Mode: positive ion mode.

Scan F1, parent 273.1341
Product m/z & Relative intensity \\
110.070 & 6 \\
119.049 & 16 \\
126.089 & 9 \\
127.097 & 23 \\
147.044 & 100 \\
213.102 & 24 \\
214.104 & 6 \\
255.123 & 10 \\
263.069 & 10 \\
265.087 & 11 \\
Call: C14H17N4O2+; most likely C14H16N4O2 as [M+H]+. No structure assigned. Likely class: Cinnamic acids and derivatives. RT = 3.4 min

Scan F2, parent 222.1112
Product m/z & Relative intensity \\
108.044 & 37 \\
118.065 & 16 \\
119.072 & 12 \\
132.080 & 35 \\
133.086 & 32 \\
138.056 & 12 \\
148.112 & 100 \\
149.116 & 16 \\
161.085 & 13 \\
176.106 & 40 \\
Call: C12H16NO3+; most likely C12H15NO3 as [M+H]+. No structure assigned. RT = 5.1 min.
Chance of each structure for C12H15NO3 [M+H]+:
- CCC(C)C1C(=O)OCc2ccc(C=O)n21, p=0.22
- CC(C)CC1C(=O)OCc2ccc(C=O)n21, p=0.06
- not listed, p=0.72

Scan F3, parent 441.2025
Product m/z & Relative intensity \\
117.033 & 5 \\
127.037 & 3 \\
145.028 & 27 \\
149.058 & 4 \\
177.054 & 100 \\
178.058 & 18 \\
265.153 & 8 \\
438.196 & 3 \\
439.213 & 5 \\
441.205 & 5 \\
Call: [M+H]+ of C24H28N2O6. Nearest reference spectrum Diferuloyl putrescine, COc1cc(C=CC(=O)NCCCCNC(=O)C=Cc2ccc(O)c(OC)c2)ccc1O; the fit is partial, so an isomer is as likely. Class: Phenols. RT = 4.6 min

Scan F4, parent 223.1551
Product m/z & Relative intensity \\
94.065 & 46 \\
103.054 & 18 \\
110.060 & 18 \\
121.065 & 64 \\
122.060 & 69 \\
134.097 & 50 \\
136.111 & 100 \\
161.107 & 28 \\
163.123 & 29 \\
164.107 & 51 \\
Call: Precursor ion composition C11H19N4O+; no structure assigned. RT = 3.3 min

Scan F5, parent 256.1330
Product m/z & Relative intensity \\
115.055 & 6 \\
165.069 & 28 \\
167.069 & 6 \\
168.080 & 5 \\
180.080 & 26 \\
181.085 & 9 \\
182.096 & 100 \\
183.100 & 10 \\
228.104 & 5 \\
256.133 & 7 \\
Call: C16H18NO2+; most likely C16H17NO2 as [M+H]+. No structure assigned. RT = 5.3 min

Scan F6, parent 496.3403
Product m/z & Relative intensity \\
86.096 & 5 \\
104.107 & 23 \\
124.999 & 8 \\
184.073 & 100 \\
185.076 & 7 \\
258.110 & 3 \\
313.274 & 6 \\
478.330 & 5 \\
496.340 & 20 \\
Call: LPC 16:0, C24H50NO7P, [M+H]+; lysophosphatidylcholine by its class-specific fragments. RT = 7.0 min

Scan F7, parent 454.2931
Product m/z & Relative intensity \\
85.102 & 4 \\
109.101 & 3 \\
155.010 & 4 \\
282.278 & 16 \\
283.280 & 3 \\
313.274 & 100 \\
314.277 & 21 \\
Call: LPE 16:0, C21H44NO7P, [M+H]+; lysophosphatidylethanolamine by its class-specific fragments. The spectrum gives chain length, not branching or attachment site. RT = 7.0 min

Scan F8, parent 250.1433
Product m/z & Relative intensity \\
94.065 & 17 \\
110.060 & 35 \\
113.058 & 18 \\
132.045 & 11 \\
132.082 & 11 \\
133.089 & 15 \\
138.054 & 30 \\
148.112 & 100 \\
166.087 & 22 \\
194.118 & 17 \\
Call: The ion is C14H20NO3+. RT = 5.2 min

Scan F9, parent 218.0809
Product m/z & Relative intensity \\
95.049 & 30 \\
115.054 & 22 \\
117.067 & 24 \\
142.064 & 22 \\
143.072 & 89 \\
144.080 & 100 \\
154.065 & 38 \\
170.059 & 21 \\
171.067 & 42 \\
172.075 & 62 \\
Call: C12H12NO3+; most likely C12H11NO3 as [M+H]+. No structure assigned. RT = 3.3 min

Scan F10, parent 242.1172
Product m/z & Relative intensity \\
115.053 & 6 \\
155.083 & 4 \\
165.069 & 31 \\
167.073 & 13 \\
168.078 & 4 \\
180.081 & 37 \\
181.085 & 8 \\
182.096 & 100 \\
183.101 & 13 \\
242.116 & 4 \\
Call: C15H16NO2+; most likely C15H15NO2 as [M+H]+. No structure assigned. RT = 4.9 min

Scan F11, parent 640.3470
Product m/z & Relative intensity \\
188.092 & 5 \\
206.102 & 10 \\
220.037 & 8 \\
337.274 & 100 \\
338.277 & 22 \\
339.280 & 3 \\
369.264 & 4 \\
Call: C29H55NO12P+; most likely C29H54NO12P as [M+H]+. No structure assigned. Likely class: Glycerophospholipids. RT = 6.6 min.
Chance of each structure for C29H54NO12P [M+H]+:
- CCCCCC=CCC=CCCCCCCCC(=O)OC(CO)COP(=O)(O)OCCNCC1(O)OCC(O)C(O)C1O, p=0.19
- CCCCCC=CCC=CCCCCCCCC(=O)OCC(O)COP(=O)(O)OCCNCC1(O)OCC(O)C(O)C1O, p=0.18
- not listed, p=0.63

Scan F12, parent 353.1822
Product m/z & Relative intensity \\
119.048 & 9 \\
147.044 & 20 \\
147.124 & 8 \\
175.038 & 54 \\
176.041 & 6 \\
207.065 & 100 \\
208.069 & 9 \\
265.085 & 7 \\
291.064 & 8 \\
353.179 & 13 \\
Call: C16H25N4O5+; most likely C16H24N4O5 as [M+H]+. No structure assigned. Likely class: Cinnamic acids and derivatives. RT = 3.0 min.
Chance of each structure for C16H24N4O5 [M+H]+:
- COc1cc(C=CC(=O)NCCC(O)CN=C(N)N)cc(OC)c1O (in silico), p=0.15
- COc1cc(C=CC(=O)NCC(O)CCN=C(N)N)cc(OC)c1O (in silico), p=0.03
- not listed, p=0.82

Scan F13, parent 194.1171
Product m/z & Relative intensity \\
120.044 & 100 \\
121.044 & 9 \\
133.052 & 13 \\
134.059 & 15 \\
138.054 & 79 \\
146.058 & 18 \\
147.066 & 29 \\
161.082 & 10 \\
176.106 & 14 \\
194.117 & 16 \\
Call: C11H16NO2+; most likely C11H15NO2 as [M+H]+. No structure assigned. RT = 5.3 min.
Chance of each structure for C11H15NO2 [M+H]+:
- Butyl anthranilate, CCCCOC(=O)c1ccccc1N, p=0.16
- Isobutyl anthranilate, CC(C)COC(=O)c1ccccc1N, p=0.03
- not listed, p=0.81

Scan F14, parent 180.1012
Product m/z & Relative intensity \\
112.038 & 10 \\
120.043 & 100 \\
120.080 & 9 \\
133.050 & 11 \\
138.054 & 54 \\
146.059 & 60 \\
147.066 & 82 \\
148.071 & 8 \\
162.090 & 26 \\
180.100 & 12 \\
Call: C10H14NO2+; most likely C10H13NO2 as [M+H]+. No structure assigned. RT = 4.7 min

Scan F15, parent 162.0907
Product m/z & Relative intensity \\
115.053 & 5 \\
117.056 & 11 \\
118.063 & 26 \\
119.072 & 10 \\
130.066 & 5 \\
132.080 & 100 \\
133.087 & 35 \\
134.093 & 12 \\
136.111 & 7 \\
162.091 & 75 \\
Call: The ion is C10H12NO+. Possibly formed in the source. RT = 4.7 min

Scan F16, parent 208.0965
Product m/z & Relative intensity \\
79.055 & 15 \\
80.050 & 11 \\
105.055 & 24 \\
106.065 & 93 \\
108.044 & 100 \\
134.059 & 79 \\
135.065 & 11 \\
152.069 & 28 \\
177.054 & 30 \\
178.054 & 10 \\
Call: The ion is C11H14NO3+. RT = 3.7 min

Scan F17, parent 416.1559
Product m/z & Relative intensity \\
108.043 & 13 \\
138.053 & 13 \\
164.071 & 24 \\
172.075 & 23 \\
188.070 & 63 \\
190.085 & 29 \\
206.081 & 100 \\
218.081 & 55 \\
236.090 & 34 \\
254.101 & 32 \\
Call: C18H26NO10+; most likely C18H25NO10 as [M+H]+. No structure assigned. Likely class: Organooxygen compounds. RT = 2.8 min

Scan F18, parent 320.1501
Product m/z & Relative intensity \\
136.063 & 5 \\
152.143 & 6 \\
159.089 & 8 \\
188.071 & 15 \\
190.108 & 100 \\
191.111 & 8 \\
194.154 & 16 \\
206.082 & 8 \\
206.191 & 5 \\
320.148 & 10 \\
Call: Unassigned. RT = 3.8 min

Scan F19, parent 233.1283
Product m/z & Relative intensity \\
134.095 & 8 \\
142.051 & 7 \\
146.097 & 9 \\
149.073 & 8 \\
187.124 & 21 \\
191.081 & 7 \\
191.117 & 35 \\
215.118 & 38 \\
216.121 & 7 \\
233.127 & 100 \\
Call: C13H17N2O2+; most likely C13H16N2O2 as [M+H]+. No structure assigned. RT = 5.8 min.
Chance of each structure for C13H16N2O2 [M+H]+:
- Aminoglutethimide, CCC1(c2ccc(N)cc2)CCC(=O)NC1=O, p=0.10
- not listed, p=0.90

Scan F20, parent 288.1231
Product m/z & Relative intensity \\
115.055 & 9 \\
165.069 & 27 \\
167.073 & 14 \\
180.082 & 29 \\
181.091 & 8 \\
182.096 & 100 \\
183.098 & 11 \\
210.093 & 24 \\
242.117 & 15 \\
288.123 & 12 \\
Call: The ion is C16H18NO4+. RT = 5.0 min

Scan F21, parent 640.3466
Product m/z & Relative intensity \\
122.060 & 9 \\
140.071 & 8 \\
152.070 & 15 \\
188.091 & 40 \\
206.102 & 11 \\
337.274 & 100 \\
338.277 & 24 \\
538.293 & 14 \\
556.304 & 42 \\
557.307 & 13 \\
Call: C29H55NO12P+; most likely C29H54NO12P as [M+H]+. No structure assigned. Likely class: Glycerophospholipids. RT = 6.6 min.
Chance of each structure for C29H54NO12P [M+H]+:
- CCCCCC=CCC=CCCCCCCCC(=O)OCC(O)COP(=O)(O)OCCNCC1(O)OCC(O)C(O)C1O, p=0.44
- CCCCCC=CCC=CCCCCCCCC(=O)OC(CO)COP(=O)(O)OCCNCC1(O)OCC(O)C(O)C1O, p=0.27
- Hexosyl LPE 18:2, CCCCCC=CCC=CCCCCCCCC(=O)OC(CO)COP(=O)(O)OCCNC1OC(CO)C(O)C(O)C1O, p=0.06
- not listed, p=0.23

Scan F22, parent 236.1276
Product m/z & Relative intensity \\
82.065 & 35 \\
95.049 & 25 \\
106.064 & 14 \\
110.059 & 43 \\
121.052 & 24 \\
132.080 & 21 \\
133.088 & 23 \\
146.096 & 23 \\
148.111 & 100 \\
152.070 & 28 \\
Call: C13H18NO3+; most likely C13H17NO3 as [M+H]+. No structure assigned. RT = 4.8 min

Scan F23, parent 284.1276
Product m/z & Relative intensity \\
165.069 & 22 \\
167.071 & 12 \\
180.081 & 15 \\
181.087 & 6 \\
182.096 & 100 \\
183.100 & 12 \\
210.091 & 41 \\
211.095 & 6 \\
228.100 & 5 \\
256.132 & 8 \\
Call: C17H18NO3+; most likely C17H17NO3 as [M+H]+. No structure assigned. RT = 5.2 min

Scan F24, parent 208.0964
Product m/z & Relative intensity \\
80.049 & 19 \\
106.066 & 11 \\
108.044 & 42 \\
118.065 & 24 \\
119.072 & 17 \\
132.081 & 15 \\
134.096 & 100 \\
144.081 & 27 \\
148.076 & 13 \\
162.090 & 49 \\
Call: The ion is C11H14NO3+. RT = 4.5 min.
Chance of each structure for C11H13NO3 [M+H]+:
- CC(C)C1C(=O)OCc2ccc(C=O)n21, p=0.23
- not listed, p=0.77

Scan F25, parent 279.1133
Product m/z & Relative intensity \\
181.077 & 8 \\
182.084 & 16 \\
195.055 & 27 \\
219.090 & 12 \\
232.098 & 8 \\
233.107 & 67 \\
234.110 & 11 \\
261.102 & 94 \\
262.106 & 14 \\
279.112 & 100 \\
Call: C17H15N2O2+; most likely C17H14N2O2 as [M+H]+. No structure assigned. RT = 3.9 min

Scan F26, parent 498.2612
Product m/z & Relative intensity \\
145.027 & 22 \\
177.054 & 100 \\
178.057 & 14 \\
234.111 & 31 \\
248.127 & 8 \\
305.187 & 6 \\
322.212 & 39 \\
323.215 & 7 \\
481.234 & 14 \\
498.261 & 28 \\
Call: The ion is C27H36N3O6+. Likely class: Phenols. RT = 4.0 min

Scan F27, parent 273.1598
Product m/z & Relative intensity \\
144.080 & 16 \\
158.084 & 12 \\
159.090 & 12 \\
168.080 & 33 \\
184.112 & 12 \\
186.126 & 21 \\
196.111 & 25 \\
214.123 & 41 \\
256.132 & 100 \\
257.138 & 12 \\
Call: C16H21N2O2+; most likely C16H20N2O2 as [M+H]+. No structure assigned. RT = 4.6 min

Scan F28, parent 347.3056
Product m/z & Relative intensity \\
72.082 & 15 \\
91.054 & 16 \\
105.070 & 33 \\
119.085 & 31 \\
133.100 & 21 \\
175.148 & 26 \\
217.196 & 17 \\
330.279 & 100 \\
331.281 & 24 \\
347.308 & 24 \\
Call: The ion is C22H39N2O+. RT = 5.7 min

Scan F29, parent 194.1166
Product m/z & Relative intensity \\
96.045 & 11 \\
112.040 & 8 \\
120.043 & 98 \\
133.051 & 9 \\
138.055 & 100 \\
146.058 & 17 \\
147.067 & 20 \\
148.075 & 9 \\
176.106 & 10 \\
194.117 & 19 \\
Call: C11H16NO2+; most likely C11H15NO2 as [M+H]+. No structure assigned. RT = 5.3 min.
Chance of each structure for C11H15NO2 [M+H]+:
- Butyl anthranilate, CCCCOC(=O)c1ccccc1N, p=0.16
- Isobutyl anthranilate, CC(C)COC(=O)c1ccccc1N, p=0.03
- not listed, p=0.81

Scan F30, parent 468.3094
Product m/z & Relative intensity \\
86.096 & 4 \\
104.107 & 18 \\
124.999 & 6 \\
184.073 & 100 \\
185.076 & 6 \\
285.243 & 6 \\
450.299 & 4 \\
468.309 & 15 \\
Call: Fragments are those of a lysophosphatidylcholine. Mass fits LPC 14:0, C22H46NO7P, as [M+H]+. RT = 6.4 min

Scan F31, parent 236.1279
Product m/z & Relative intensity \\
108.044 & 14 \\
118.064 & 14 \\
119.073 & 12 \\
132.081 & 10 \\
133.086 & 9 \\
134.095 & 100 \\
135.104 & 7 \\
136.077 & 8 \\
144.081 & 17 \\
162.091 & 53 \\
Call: C13H18NO3+; most likely C13H17NO3 as [M+H]+. No structure assigned. RT = 4.7 min

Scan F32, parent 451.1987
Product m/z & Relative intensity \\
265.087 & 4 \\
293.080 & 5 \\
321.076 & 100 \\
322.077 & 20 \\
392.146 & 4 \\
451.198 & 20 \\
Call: Unknown. RT = 4.8 min

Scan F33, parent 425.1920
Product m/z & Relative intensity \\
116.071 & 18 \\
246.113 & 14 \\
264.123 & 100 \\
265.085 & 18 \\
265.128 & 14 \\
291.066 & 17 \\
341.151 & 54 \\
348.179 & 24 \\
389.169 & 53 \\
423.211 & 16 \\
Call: C20H29N2O8+; most likely C20H28N2O8 as [M+H]+. No structure assigned. Likely class: Carboxylic acids and derivatives. RT = 3.1 min.
Chance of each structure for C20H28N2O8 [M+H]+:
- O=C(CNC(Cc1ccccc1)C(=O)N1CCCC1C(=O)O)C(O)C(O)C(O)CO (in silico), p=0.19
- O=C(O)C1CCCN1C(=O)C(Cc1ccccc1)NCC1(O)OC(CO)C(O)C1O (in silico), p=0.04
- not listed, p=0.77

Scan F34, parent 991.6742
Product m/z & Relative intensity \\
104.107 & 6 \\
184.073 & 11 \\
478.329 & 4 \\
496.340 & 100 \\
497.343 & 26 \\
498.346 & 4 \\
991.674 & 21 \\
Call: The ion is C48H101N2O14P2+. Likely class: Glycerophospholipids. RT = 7.0 min

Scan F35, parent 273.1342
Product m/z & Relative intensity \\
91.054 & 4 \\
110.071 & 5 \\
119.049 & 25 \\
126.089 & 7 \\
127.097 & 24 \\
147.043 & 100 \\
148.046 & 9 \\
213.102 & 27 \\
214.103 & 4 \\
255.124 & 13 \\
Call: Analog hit: Coumaroyl agmatine | NC(N)=NCCCCNC(=O)C=Cc1ccc(O)cc1 | [M+H]+ | delta -4.0313 | -H4. Ion C14H17N4O2+, neutral C14H16N4O2. Likely change: four fewer hydrogens (two more double bonds or rings). The link is tentative. RT = 3.3 min

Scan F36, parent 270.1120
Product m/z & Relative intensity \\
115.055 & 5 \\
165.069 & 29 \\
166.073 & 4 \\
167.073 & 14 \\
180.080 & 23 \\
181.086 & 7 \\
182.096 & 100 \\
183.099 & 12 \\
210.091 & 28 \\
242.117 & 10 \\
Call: C16H16NO3+; most likely C16H15NO3 as [M+H]+. No structure assigned. RT = 4.9 min

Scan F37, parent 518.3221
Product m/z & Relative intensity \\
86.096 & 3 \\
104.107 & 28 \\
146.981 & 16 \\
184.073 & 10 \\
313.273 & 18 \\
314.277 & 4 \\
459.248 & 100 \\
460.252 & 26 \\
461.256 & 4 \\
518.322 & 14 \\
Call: C24H50NO7P, [M+Na]+: LPC 16:0 or an isomer (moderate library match). Branching and the place of the chain on the backbone are not determined. Compound class: lysophosphatidylcholine. RT = 7.0 min

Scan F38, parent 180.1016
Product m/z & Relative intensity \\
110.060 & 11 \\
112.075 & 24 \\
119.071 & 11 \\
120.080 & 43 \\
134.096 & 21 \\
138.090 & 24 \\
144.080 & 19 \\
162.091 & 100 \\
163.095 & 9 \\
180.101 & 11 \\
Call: Level 3: related to the [M+H]+ ion of 5-acetyl-2,6-dimethyl-2,3-dihydro-1H-pyridin-4-one, CC(=O)C1=C(C)NC(C)CC1=O, with +C (+12.0000 Da). So [M+H]+ of C10H13NO2. The link is tentative. RT = 3.1 min

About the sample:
Source given for the study: food metagenome
Mass spectrometer: maXis
Sample metadata: setting: solid material, frozen; extract: ethanol-water (19:1); method: C18 reverse phase UHPLC, ESI positive, Bruker maXis impact HD; food category: food_source_plant; material: Grain_mixture_only_brewing
Study: GFOP - Food - Beverage - Data set 1
Accession: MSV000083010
